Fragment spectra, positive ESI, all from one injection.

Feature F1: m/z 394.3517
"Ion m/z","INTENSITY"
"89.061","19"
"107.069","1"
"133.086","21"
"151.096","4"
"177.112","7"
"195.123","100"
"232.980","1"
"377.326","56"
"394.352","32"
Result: Likely formula C21H44O5 ([M+NH4]+, ion C21H48NO5+). Class: Organooxygen compounds. Confidence 0.95. RT = 137 s.
Chance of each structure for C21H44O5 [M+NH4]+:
  0.26 2-[2-[2-(2-tridecoxyethoxy)ethoxy]ethoxy]ethanol, CCCCCCCCCCCCCOCCOCCOCCOCCO
  0.03 2-[2-[2-[2-(11-methyldodecoxy)ethoxy]ethoxy]ethoxy]ethanol, CC(C)CCCCCCCCCCOCCOCCOCCOCCO
  0.71 other
Peaks:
  151.096: C6H15O4+
  195.123: C8H19O5+
  377.326: C21H45O5+ loss of NH3
  394.352: precursor

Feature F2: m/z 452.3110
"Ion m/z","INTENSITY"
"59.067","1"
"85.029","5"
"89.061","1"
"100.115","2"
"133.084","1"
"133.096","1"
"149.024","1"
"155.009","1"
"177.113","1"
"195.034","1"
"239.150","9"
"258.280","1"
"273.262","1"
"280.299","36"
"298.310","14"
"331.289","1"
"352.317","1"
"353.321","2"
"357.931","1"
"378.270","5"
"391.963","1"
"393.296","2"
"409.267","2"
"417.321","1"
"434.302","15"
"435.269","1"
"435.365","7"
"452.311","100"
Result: [M+H]+ of LPE O-17:1, C22H46NO6P. Confidence 0.92. RT = 146 s.
Peaks:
  85.029: C4H5O2+
  280.299: C19H38N+
  298.310: C19H40NO+
  434.302: C22H45NO5P+ loss of H2O
  452.311: precursor

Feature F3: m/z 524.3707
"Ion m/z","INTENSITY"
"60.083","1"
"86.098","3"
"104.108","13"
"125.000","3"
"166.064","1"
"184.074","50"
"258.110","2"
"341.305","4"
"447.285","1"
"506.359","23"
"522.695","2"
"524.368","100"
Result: LPC 18:0, C26H54NO7P, [M+H]+; lysophosphatidylcholine by its class-specific fragments. Branching and the place of the chain on the backbone are not determined. RT = 153 s.
Peaks:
  125.000: C2H6O4P+
  184.074: C5H15NO4P+
  341.305: C21H41O3+
  506.359: C26H53NO6P+ loss of H2O
  524.368: precursor

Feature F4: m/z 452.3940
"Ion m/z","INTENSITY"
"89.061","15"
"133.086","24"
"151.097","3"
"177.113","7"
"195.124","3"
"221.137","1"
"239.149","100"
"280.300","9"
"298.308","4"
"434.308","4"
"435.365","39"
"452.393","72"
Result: Likely formula C24H50O6 ([M+NH4]+, ion C24H54NO6+). Confidence 0.98. RT = 155 s.
Chance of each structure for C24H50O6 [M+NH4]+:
  0.43 CCCCCCCCCCCCCCOCCOCCOCCOCCOCCO
  0.05 CCCCCCCCCCCCC(C)OCCOCCOCCOCCOCCO (in silico)
  0.52 other
Peaks:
  239.149: C10H23O6+
  435.365: C24H51O6+ loss of NH3
  452.393: precursor

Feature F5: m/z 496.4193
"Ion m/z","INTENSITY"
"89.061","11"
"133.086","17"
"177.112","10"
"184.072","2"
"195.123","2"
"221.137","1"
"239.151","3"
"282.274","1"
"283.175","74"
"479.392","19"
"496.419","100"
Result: Likely formula C26H54O7 ([M+NH4]+, ion C26H58NO7+). Confidence 0.99. RT = 156 s.
Chance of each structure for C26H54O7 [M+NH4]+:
  0.30 3,6,9,12,15,18-Hexaoxadotriacontan-1-ol, CCCCCCCCCCCCCCOCCOCCOCCOCCOCCOCCO
  0.07 CCCCCCCCCCCCC(C)OCCOCCOCCOCCOCCOCCO (in silico)
  0.63 other
Peaks:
  239.151: C10H23O6+
  283.175: C12H27O7+
  479.392: C26H55O7+ loss of NH3
  496.419: precursor

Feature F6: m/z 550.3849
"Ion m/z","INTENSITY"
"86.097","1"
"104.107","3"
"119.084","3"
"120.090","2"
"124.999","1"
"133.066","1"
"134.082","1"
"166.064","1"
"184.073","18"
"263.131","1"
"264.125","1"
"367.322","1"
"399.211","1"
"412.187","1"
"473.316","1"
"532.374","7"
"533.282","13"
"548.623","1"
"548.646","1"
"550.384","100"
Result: Fragments are those of a lysophosphatidylcholine. Mass fits LPC 20:1, C28H56NO7P, as [M+H]+. RT = 163 s.
Peaks:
  104.107: C5H14NO+
  184.073: C5H15NO4P+
  264.125: C14H18NO4+
  367.322: C23H43O3+
  532.374: C28H55NO6P+ loss of H2O
  550.384: precursor

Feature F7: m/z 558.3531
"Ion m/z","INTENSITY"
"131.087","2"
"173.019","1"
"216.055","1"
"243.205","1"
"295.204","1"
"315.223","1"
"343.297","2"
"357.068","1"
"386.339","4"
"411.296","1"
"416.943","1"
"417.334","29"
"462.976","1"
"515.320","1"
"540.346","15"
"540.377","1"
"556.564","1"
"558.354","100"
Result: lysophosphatidylethanolamine; LPE 24:4; C29H52NO7P; [M+H]+. RT = 163 s.
Peaks:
  131.087: C10H11+
  417.334: C27H45O3+
  540.346: C29H51NO6P+ loss of H2O
  558.354: precursor

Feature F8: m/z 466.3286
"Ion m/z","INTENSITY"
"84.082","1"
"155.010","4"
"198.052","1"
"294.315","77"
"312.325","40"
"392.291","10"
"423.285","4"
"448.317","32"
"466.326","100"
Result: Likely formula C23H48NO6P ([M+H]+, ion C23H49NO6P+). Class: Glycerophospholipids. Confidence 0.98. RT = 176 s.
Peaks:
  155.010: C3H8O5P+
  294.315: C20H40N+
  312.325: C20H42NO+
  392.291: C20H43NO4P+ loss of C3H6O2
  423.285: C21H44O6P+ loss of C2H5N
  448.317: C23H47NO5P+ loss of H2O
  466.326: precursor

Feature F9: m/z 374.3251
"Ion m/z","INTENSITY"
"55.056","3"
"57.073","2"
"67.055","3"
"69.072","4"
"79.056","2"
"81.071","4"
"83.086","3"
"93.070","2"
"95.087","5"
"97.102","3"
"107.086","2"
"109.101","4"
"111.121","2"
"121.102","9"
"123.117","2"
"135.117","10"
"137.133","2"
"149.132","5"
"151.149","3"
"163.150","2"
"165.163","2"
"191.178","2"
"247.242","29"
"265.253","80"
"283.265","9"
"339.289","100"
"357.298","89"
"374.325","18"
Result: [M+NH4]+ of MG 18:1, C21H40O4. Confidence 0.91. RT = 191 s.
Peaks:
  109.101: C8H13+
  121.102: C9H13+
  135.117: C10H15+
  149.132: C11H17+
  247.242: C18H31+
  265.253: C18H33O+
  283.265: C18H35O2+ loss of C3H9NO2
  339.289: C21H39O3+ loss of H2O + NH3
  357.298: C21H41O4+ loss of NH3
  374.325: precursor

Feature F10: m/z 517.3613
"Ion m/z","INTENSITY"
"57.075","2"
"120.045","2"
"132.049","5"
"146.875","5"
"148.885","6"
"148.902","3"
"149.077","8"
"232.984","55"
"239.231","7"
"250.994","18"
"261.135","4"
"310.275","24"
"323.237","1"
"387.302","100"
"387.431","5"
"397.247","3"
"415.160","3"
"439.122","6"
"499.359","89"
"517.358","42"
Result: Likely formula C27H52N2O5S ([M+H]+, ion C27H53N2O5S+). Confidence 0.98. RT = 197 s.
Chance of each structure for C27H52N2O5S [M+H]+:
  0.15 CCCCCCCCCCCCCCCC(=O)SCCNC(=O)CCNC(=O)C(O)C(C)(C)CO (in silico)
  0.85 other
Peaks:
  132.049: C5H10NOS+
  310.275: C19H36NO2+
  499.359: C27H51N2O4S+ loss of H2O

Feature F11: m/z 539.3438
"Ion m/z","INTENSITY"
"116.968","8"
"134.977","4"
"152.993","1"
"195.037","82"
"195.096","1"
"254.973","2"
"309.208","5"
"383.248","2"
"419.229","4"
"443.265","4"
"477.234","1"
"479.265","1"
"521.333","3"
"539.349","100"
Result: Likely formula C27H52N2O5S ([M+Na]+, ion C27H52N2NaO5S+). Another ion of the same compound would help confirm this. Confidence 0.91. RT = 197 s.
Peaks:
  195.037: C6H8N2NaO4+
  539.349: precursor

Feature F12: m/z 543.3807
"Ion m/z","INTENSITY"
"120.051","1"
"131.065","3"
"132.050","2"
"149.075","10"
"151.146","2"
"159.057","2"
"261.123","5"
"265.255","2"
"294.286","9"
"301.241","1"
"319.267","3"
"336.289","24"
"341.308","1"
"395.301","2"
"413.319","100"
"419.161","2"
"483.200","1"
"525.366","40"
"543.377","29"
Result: Likely formula C29H54N2O5S ([M+H]+, ion C29H55N2O5S+). Confidence 0.95. RT = 205 s.
Chance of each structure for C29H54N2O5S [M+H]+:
  0.17 CCCCCCCCC=CCCCCCCCC(=O)SCCNC(=O)CCNC(=O)C(O)C(C)(C)CO (in silico)
  0.83 other
Peaks:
  149.075: C5H13N2OS+
  261.123: C14H17N2O3+
  336.289: C21H38NO2+
  543.377: precursor

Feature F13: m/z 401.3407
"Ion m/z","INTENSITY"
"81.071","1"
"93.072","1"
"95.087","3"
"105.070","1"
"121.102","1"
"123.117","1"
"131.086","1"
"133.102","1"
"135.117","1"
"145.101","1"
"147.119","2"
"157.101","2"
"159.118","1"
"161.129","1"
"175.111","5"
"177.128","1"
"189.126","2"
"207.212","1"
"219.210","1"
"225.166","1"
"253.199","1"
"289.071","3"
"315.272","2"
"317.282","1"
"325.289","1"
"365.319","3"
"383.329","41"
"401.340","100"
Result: Ion formula C27H45O2+; adduct and structure open. Class: Steroids and steroid derivatives. Confidence 1.00. RT = 214 s.
Peaks:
  157.101: C12H13+
  175.111: C12H15O+
  365.319: C27H41+ loss of 2 H2O
  383.329: C27H43O+ loss of H2O
  401.340: precursor

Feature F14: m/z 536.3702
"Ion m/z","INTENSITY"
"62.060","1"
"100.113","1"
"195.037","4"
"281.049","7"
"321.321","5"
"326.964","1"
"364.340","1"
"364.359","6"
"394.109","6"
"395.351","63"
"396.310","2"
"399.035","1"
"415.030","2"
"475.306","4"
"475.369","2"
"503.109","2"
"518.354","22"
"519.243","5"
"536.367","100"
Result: [M+H]+ of LPE 22:1, C27H54NO7P (rule-based lipid annotation). RT = 217 s.
Peaks:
  364.359: C24H46NO+
  395.351: C25H47O3+
  536.367: precursor

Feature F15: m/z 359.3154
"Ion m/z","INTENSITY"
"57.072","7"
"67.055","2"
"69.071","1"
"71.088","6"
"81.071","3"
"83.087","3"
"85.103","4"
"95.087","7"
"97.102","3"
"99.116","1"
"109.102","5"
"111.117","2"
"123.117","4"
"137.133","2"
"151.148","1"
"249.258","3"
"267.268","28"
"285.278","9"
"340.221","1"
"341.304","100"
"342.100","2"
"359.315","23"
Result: Level 3: C21H42O4 | [M+H]+ | MG 18:0 or isomer. RT = 221 s.
Peaks:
  67.055: C5H7+
  69.071: C5H9+
  81.071: C6H9+
  83.087: C6H11+
  95.087: C7H11+
  97.102: C7H13+
  99.116: C7H15+
  109.102: C8H13+
  111.117: C8H15+
  123.117: C9H15+
  137.133: C10H17+
  151.148: C11H19+
  249.258: C18H33+
  267.268: C18H35O+ loss of C3H8O3
  285.278: C18H37O2+ loss of C3H6O2
  341.304: C21H41O3+ loss of H2O
  359.315: precursor

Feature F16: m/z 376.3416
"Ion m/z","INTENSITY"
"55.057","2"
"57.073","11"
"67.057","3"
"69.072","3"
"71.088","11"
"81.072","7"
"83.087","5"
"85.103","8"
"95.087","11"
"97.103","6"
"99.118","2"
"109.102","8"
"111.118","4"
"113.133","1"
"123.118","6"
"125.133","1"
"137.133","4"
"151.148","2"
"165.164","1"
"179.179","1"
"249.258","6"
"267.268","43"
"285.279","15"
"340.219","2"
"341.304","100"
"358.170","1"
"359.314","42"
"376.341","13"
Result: Ion formula C21H46NO4+; adduct and structure open. Confidence 1.00. RT = 222 s.
Peaks:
  109.102: C8H13+
  123.118: C9H15+
  137.133: C10H17+
  249.258: C18H33+
  267.268: C18H35O+
  285.279: C18H37O2+ loss of C3H9NO2
  341.304: C21H41O3+ loss of H2O + NH3
  359.314: C21H43O4+ loss of NH3
  376.341: precursor

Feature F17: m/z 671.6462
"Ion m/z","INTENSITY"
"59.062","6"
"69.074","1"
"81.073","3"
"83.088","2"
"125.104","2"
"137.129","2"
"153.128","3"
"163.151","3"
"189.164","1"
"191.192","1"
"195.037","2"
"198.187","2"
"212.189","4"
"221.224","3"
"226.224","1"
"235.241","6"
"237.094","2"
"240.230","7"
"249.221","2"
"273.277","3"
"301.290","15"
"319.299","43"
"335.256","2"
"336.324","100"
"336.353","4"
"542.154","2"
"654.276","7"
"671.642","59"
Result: Ion formula C44H83N2O2+; adduct and structure open. Confidence 0.98. RT = 238 s.
Peaks:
  235.241: C17H31+
  301.290: C22H37+
  319.299: C22H39O+
  336.324: C22H42NO+
  671.642: precursor

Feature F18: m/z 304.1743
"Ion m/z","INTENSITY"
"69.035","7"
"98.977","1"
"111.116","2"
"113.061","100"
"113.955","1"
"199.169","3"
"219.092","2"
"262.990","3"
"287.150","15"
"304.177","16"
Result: Ion formula C14H26NO6+; adduct and structure open. Confidence 1.00. RT = 242 s.
Peaks:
  113.061: C6H9O2+
  287.150: C14H23O6+ loss of NH3
  304.177: precursor

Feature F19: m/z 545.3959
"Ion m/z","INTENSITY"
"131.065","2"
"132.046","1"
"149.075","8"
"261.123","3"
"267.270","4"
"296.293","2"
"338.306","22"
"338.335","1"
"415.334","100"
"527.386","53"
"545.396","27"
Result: Likely formula C29H56N2O5S ([M+H]+, ion C29H57N2O5S+). Class: Fatty Acyls. Confidence 0.94. RT = 250 s.
Chance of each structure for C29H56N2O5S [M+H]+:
  0.17 CCCCCCCCCCCCCCCCCC(=O)SCCNC(=O)CCNC(=O)C(O)C(C)(C)CO (in silico)
  0.83 other
Peaks:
  149.075: C5H13N2OS+
  338.306: C21H40NO2+
  527.386: C29H55N2O4S+ loss of H2O
  545.396: precursor

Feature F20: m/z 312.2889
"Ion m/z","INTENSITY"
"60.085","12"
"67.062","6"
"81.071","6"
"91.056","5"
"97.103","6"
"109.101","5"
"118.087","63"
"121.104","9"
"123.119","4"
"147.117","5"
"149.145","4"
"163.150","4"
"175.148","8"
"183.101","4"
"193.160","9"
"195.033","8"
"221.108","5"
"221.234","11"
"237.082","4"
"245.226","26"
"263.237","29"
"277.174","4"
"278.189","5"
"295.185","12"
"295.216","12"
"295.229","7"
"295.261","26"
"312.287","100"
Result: Ion formula C19H38NO2+; adduct and structure open. Confidence 0.92. RT = 255 s.
Chance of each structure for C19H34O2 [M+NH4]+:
  0.08 Methyl chaulmoograte, COC(=O)CCCCCCCCCCCCC1C=CCC1
  0.06 Methyl malvalate, CCCCCCCCC1=C(CCCCCCC(=O)OC)C1
  0.86 other
Peaks:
  81.071: C6H9+
  109.101: C8H13+
  118.087: C5H12NO2+
  147.117: C11H15+
  245.226: C18H29+ loss of CH9NO2
  263.237: C18H31O+ loss of CH7NO
  312.287: precursor

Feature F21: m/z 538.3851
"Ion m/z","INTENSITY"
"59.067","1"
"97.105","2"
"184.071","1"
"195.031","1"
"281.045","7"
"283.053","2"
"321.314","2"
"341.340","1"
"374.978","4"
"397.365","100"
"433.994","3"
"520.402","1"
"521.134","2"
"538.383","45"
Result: Fragments are those of a lysophosphatidylethanolamine. Mass fits LPE 22:0, C27H56NO7P, as [M+H]+. RT = 258 s.
Peaks:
  397.365: C25H49O3+
  538.383: precursor

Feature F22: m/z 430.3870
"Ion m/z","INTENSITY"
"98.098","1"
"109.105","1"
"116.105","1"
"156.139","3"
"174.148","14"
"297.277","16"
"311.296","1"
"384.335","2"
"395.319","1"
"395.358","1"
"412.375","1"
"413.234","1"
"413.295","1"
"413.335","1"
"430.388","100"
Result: Likely formula C25H51NO4 ([M+H]+, ion C25H52NO4+). Class: Fatty Acyls. Confidence 0.97. RT = 266 s.
Chance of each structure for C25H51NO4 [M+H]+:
  0.17 CCCCCCCCCCCCCCCC(=O)OC(C)CN(CC(C)O)CC(C)O (in silico)
  0.83 other
Peaks:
  98.098: C6H12N+
  156.139: C9H18NO+
  174.148: C9H20NO2+
  297.277: C19H37O2+
  311.296: C20H39O2+
  430.388: precursor

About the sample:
Species: Mus musculus
Time: 36 weeks of age
Material: sciatic nerve
Treatment: high-fat diet (54% kcal lard)
Genotype: db/+ heterozygote
Strain: BL6 (C57BL/6J)
Method: QTOF positive mode
Dataset: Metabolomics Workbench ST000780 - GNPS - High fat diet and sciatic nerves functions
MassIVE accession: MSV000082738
